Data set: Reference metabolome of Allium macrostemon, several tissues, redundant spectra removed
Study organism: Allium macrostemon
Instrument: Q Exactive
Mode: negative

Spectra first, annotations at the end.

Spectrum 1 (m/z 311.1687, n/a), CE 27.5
311.169[100] (C17H27O3S- (precursor)) | 183.012[58] (C8H7O3S-) | 184.017[3] | 170.004[2] | 79.957[1] | 119.050[1] | 197.027[1]
Spectrum 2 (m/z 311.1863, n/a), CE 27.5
267.196[100] (C16H27O3- (CO2 lost)) | 293.176[36] (C17H25O4- (H2O lost)) | 311.187[32] (C17H27O5- (precursor)) | 268.200[9] | 275.165[8] (C17H23O3- (2 H2O lost)) | 173.009[8] | 112.988[6] (C4HO4-) | 249.186[6] (C16H25O2- (CH2O3 lost)) | 294.180[3] | 135.009[3] | 223.207[2] | 142.997[2]
Spectrum 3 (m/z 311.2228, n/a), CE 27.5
311.223[100] (C18H31O4- (precursor)) | 171.103[37] (C9H15O3-) | 293.212[30] (C18H29O3- (H2O lost)) | 275.201[9] (C18H27O2- (2 H2O lost)) | 59.014[7] | 263.202[5] | 112.988[4] | 173.009[3] | 294.217[3] | 183.103[3] (C10H15O3-) | 141.128[2] (C9H17O-) | 253.217[2] | 71.014[2] | 125.097[2] (C8H13O-) | 172.106[2] | 142.998[2] | 73.029[2] | 293.179[2]
Spectrum 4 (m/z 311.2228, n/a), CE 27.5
311.223[100] (C18H31O4- (precursor)) | 171.103[61] (C9H15O3-) | 293.213[24] (C18H29O3- (H2O lost)) | 59.014[15] (C2H3O2-) | 139.113[13] (C9H15O-) | 183.013[12] | 185.119[8] (C10H17O3-) | 201.113[7] (C10H17O4-) | 127.113[6] (C8H15O-) | 173.009[5] | 296.068[5] | 57.034[4] (C3H5O-) | 183.103[4] (C10H15O3-) | 155.107[3] (C9H15O2-) | 142.998[3] | 101.024[3] (C4H5O3-) | 117.057[3] | 69.016[3]
Spectrum 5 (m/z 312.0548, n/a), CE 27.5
312.055[100] (C13H14NO6S- (precursor)) | 160.077[41] (C10H10NO-) | 234.023[37] (C11H8NO3S- (C2H6O3 lost)) | 72.975[22] (C2HOS-) | 294.044[19] (C13H12NO5S- (H2O lost)) | 180.049[18] (C9H10NOS-) | 136.023[12] (C7H6NS-) | 84.975[12] (C3HOS-) | 72.993[11] (C2HO3-) | 178.033[9] (C9H8NOS-) | 280.083[9] (C13H14NO6- (S lost)) | 206.028[9] (C10H8NO2S-) | 152.054[8] (C8H10NS-) | 68.998[7] (C3HO2-) | 220.062[7] (C11H10NO4- (C2H4O2S lost)) | 71.014[5] (C3H3O2-) | 134.061[5] (C8H8NO-) | 59.014[5] (C2H3O2-)
Spectrum 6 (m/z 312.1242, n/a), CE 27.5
312.124[100] (C18H18NO4- (precursor)) | 148.053[88] (C9H8O2-•) | 178.051[42] (C9H8NO3-) | 135.045[27] (C8H7O2-) | 190.051[22] (C10H8NO3-) | 297.101[18] (C17H15NO4-•) | 147.045[7] (C9H7O2-) | 119.050[7] (C8H7O-) | 176.035[6] (C9H6NO3-) | 134.038[5] | 132.058[5] | 149.057[4] | 162.057[3] (C9H8NO2-) | 133.053[3] | 253.086[2] | 177.043[2] | 179.054[2]
Spectrum 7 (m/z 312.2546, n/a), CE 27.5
312.255[100] (C18H34NO3- (precursor)) | 253.217[19] (C16H29O2- (C2H5NO lost)) | 73.030[17] (C3H5O2-) | 223.207[11] (C15H27O- (C3H7NO2 lost)) | 250.218[9] (C16H28NO- (C2H6O2 lost)) | 59.014[8] (C2H3O2-) | 142.999[5] | 58.006[5] | 246.223[4] (C17H28N- (CH6O3 lost)) | 130.051[4] (C5H8NO3-) | 71.014[3] (C3H3O2-) | 235.207[2] (C16H27O- (C2H7NO2 lost)) | 121.029[2] (C7H5O2-) | 251.202[2] (C16H27O2- (C2H7NO lost)) | 98.025[2] (C4H4NO2-) | 72.993[1] (C2HO3-) | 84.022[1] | 253.192[1]
Spectrum 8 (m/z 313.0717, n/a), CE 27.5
121.030[100] (C7H5O2-) | 313.072[14] (C17H13O6- (precursor)) | 225.056[6] (C14H9O3- (C3H4O3 lost)) | 181.066[5] (C13H9O-) | 122.033[4]
Spectrum 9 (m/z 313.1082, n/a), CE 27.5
193.051[100] (C10H9O4-) | 134.037[98] (C8H6O2-•) | 313.108[14] (C18H17O5- (precursor)) | 133.030[10] (C8H5O2-) | 179.035[8] (C9H7O4- caffeate) | 117.035[7] (C8H5O-) | 135.046[7] (C8H7O2-) | 194.054[6] | 149.061[6] (C9H9O2-) | 137.024[5] (C7H5O3-) | 178.027[4] | 89.040[2] (C7H5-) | 119.050[2]
Spectrum 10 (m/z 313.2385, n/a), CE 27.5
313.238[100] (C18H33O4- (precursor)) | 201.113[58] (C10H17O4-) | 127.113[11] (C8H15O-) | 171.103[11] (C9H15O3-) | 277.217[6] (C18H29O2- (2 H2O lost)) | 125.097[6] (C8H13O-) | 295.227[5] | 165.092[4] (C10H13O2-) | 155.108[4] (C9H15O2-) | 202.117[3] | 199.097[3] (C10H15O4-) | 58.006[2] | 183.103[2] (C10H15O3-) | 137.097[2] | 255.232[1] | 139.113[1] (C9H15O-) | 252.233[1]
Spectrum 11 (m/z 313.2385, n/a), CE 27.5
313.238[100] (C18H33O4- (precursor)) | 255.233[19] (C16H31O2- (C2H2O2 lost)) | 295.228[8] (C18H31O3- (H2O lost)) | 252.233[8] | 225.223[8] (C15H29O- (C3H4O3 lost)) | 171.103[6] (C9H15O3-) | 155.108[3] (C9H15O2-) | 248.239[3] | 253.217[2] | 59.014[2] (C2H3O2-) | 58.006[1] | 125.098[1] (C8H13O-) | 264.231[1] | 311.223[1] | 127.113[1] (C8H15O-) | 277.216[1] | 72.993[1] | 201.113[1]
Spectrum 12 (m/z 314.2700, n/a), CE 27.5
314.270[100] (C18H36NO3- (precursor)) | 255.233[40] (C16H31O2- (C2H5NO lost)) | 252.233[19] (C16H30NO- (C2H6O2 lost)) | 225.222[18] (C15H29O- (C3H7NO2 lost)) | 253.216[6] | 59.014[6] (C2H3O2-) | 248.238[6] (C17H30N- (CH6O3 lost)) | 58.006[4] | 256.236[3] | 70.047[2] | 72.993[2] | 264.233[1] | 223.206[1] | 226.226[1] | 73.029[1] | 253.238[1] | 71.014[1] | 234.223[1]
Spectrum 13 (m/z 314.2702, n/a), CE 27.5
314.270[100] (C18H36NO3- (precursor)) | 59.014[6] (C2H3O2-) | 255.232[5] | 300.028[3] | 253.218[2] (C16H29O2- (C2H7NO lost)) | 252.234[2] (C16H30NO- (C2H6O2 lost)) | 268.265[2] (C17H34NO- (CH2O2 lost)) | 74.061[1] (C3H8NO-) | 272.232[1] | 225.223[1] (C15H29O- (C3H7NO2 lost)) | 73.012[1] | 134.930[1] | 307.042[1]
Spectrum 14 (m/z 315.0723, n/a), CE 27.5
108.022[100] (C6H4O2-•) | 315.072[74] (C13H15O9- (precursor)) | 152.012[65] (C7H4O4-•) | 153.019[32] (C7H5O4-) | 109.030[29] (C6H5O2-) | 135.045[26] (C8H7O2-) | 134.038[8] | 88.040[5] | 117.056[5] (C5H9O3-) | 200.140[4] | 71.014[4] (C3H3O2-) | 74.025[3] | 85.030[3] | 128.035[2] | 272.162[2] | 59.014[2] | 113.025[2] | 121.030[2]
Spectrum 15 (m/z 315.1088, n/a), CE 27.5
135.045[100] (C8H7O2-) | 108.022[83] (C6H4O2-•) | 152.012[52] (C7H4O4-•) | 153.019[50] (C7H5O4-) | 109.030[43] (C6H5O2-) | 134.037[30] (C8H6O2-•) | 117.056[7] (C5H9O3-) | 71.014[6] (C3H3O2-) | 88.040[6] | 59.014[6] (C2H3O2-) | 107.050[6] (C7H7O-) | 200.141[6] | 136.049[5] | 85.029[4] | 87.009[3] | 74.025[3] | 154.023[3] | 101.024[3]
Spectrum 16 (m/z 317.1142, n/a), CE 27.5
167.059[100] (C8H9NO3-•) | 106.066[93] (C7H8N-) | 317.114[69] (C16H17N2O5- (precursor)) | 255.114[48] (C15H15N2O2- (CH2O3 lost)) | 273.124[47] (C15H17N2O3- (CO2 lost)) | 152.035[44] (C7H6NO3-) | 230.118[37] (C14H16NO2- (C2HNO3 lost)) | 138.056[19] (C7H8NO2-) | 166.050[18] (C8H8NO3-) | 299.104[17] (C16H15N2O4- (H2O lost)) | 201.080[16] (C12H11NO2-•) | 140.072[15] (C7H10NO2-) | 186.128[13] (C13H16N-) | 215.094[11] | 150.056[11] (C8H8NO2-) | 274.107[9] | 168.062[6] | 226.074[6]
Spectrum 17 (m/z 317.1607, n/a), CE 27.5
225.113[100] (C12H17O4- (C3H8O3 lost)) | 243.124[81] (C12H19O5- (C3H6O2 lost)) | 317.161[77] (C15H25O7- (precursor)) | 99.009[47] (C4H3O3-) | 207.103[42] (C12H15O3-) | 125.025[28] (C6H5O3-) | 199.134[28] (C11H19O3-) | 181.124[24] (C11H17O2-) | 289.072[18] | 125.097[13] (C8H13O-) | 226.117[8] | 79.957[7] | 163.113[7] (C11H15O-) | 57.035[6] (C3H5O-) | 152.011[6] | 244.127[6] | 59.014[5] (C2H3O2-) | 97.030[4] (C5H5O2-)
Spectrum 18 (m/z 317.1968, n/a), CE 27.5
317.196[100] (C16H29O6- (precursor)) | 87.045[14] (C4H7O2-) | 225.113[11] | 243.124[11] (C12H19O5- (C4H10O lost)) | 83.050[7] (C5H7O-) | 181.124[6] (C11H17O2-) | 72.993[6] (C2HO3-) | 207.103[5] | 111.045[5] (C6H7O2-) | 57.034[5] (C3H5O-) | 69.035[4] (C4H5O-) | 199.134[4] (C11H19O3-) | 187.134[4] (C10H19O3-) | 99.009[3] (C4H3O3-) | 101.061[3] (C5H9O2-) | 163.113[2] (C11H15O-) | 253.180[2] | 167.107[2] (C10H15O2-)
Spectrum 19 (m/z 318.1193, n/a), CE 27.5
318.119[100] (C13H20NO8- (precursor)) | 59.014[63] (C2H3O2-) | 71.014[44] (C3H3O2-) | 89.024[36] (C3H5O3-) | 101.024[30] (C4H5O3-) | 138.056[27] (C7H8NO2-) | 119.035[16] (C4H7O4-) | 74.025[16] (C2H4NO2-) | 113.025[15] (C5H5O3-) | 156.066[15] (C7H10NO3-) | 274.141[14] | 85.030[8] (C4H5O2-) | 143.119[7] | 200.140[6] | 244.130[5] | 72.993[5] (C2HO3-) | 175.025[5] (C6H7O6-) | 58.006[5]
Spectrum 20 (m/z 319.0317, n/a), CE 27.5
104.984[100] | 73.012[18] (C3H5S-) | 129.002[18] (C5H5O2S-) | 79.957[13] | 217.017[10] (C8H9O5S-) | 63.945[10] | 101.007[8] (C4H5OS-) | 174.017[6] | 112.988[5] (C4HO4-) | 173.009[5] (C6H5O6-) | 231.033[4] (C9H11O5S- (C3H4OS lost)) | 143.901[4] | 70.996[3] | 64.952[3] | 142.999[3] | 99.009[3] | 59.014[2] | 126.986[2]

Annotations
1 (311.1687): Ion C17H27O3S-, likely [M-H]- of C17H28O3S; structure open.
Chance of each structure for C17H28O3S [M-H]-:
- 4-undecan-3-ylbenzenesulfonic acid, CCCCCCCCC(CC)c1ccc(S(=O)(=O)O)cc1: 0.13
- 4-undecan-6-ylbenzenesulfonic acid, CCCCCC(CCCCC)c1ccc(S(=O)(=O)O)cc1: 0.11
- C11-LAS, CCCCCCC(CCCC)c1ccc(S(=O)(=O)O)cc1: 0.07
- 4-undecan-2-ylbenzenesulfonic acid, CCCCCCCCCC(C)c1ccc(S(=O)(=O)O)cc1: 0.07
- something else: 0.62
2 (311.1863): Ion C17H27O5-, likely [M-H]- of C17H28O5; structure open.
Chance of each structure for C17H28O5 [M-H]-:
- 11-(2-hydroxy-3,4-dimethyl-5-oxofuran-2-yl)undecanoic acid, CC1=C(C)C(O)(CCCCCCCCCCC(=O)O)OC1=O: 0.35
- something else: 0.65
3 (311.2228): Level 3: related to FA 18:2;O, with +O (+15.9949 Da). (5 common, 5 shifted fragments) Ion C18H31O4-, neutral C18H32O4. Treat the relationship as a lead only.
4 (311.2228): The ion is C18H31O4-. Estimated probability 1.00.
5 (312.0548): The ion is C13H14NO6S-.
6 (312.1242): [M-H]- of feruloyltyramine (C18H19NO4); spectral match. COc1cc(C=CC(=O)NCCc2ccc(O)cc2)ccc1O A positional isomer or stereoisomer could give the same spectrum.
7 (312.2546): Ion C18H34NO3-, likely [M-H]- of C18H35NO3; structure open. Estimated probability 0.99.
8 (313.0717): Ion C17H13O6-, likely [M-H]- of C17H14O6; structure open. Estimated probability 0.98.
9 (313.1082): Putatively p-Hydroxyphenethyl trans-ferulate (C18H18O5, [M-H]-): COc1cc(C=CC(=O)OCCc2ccc(O)cc2)ccc1O
10 (313.2385): [M-H]- of FA 18:1;O2, C18H34O4; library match, given at the level the spectrum supports.
11 (313.2385): The ion is C18H33O4-. Estimated probability 1.00.
12 (314.2700): The ion is C18H36NO3-.
13 (314.2702): The ion is C18H36NO3-. Estimated probability 0.97.
14 (315.0723): Ion C13H15O9-, likely [M-H]- of C13H16O9; structure open.
Chance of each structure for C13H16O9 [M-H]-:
- gentisic acid 5-O-beta-glucoside, O=C(O)c1cc(OC2OC(CO)C(O)C(O)C2O)ccc1O: 0.15
- Protocatechuic acid 4-O-beta-glucoside, O=C(O)c1ccc(OC2OC(CO)C(O)C(O)C2O)c(O)c1: 0.04
- 2,3-dihydroxybenzoic acid 3-O-glucoside, O=C(O)c1cccc(OC2OC(CO)C(O)C(O)C2O)c1O: 0.03
- 2,5-dihydroxybenzoic acid 2-O-glucoside, O=C(O)c1cc(O)ccc1OC1OC(CO)C(O)C(O)C1O: 0.03
- something else: 0.75
15 (315.1088): Ion C14H19O8-, likely [M-H]- of C14H20O8; structure open. Estimated probability 0.96.
16 (317.1142): Ion C16H17N2O5-, likely [M-H]- of C16H18N2O5; structure open. Estimated probability 0.90.
17 (317.1607): The ion is C15H25O7-.
18 (317.1968): The ion is C16H29O6-. Estimated probability 0.90.
19 (318.1193): Ion C13H20NO8-, likely [M-H]- of C13H21NO8; structure open. Estimated probability 0.96.
20 (319.0317): Level 4: C12H15O6S2-.
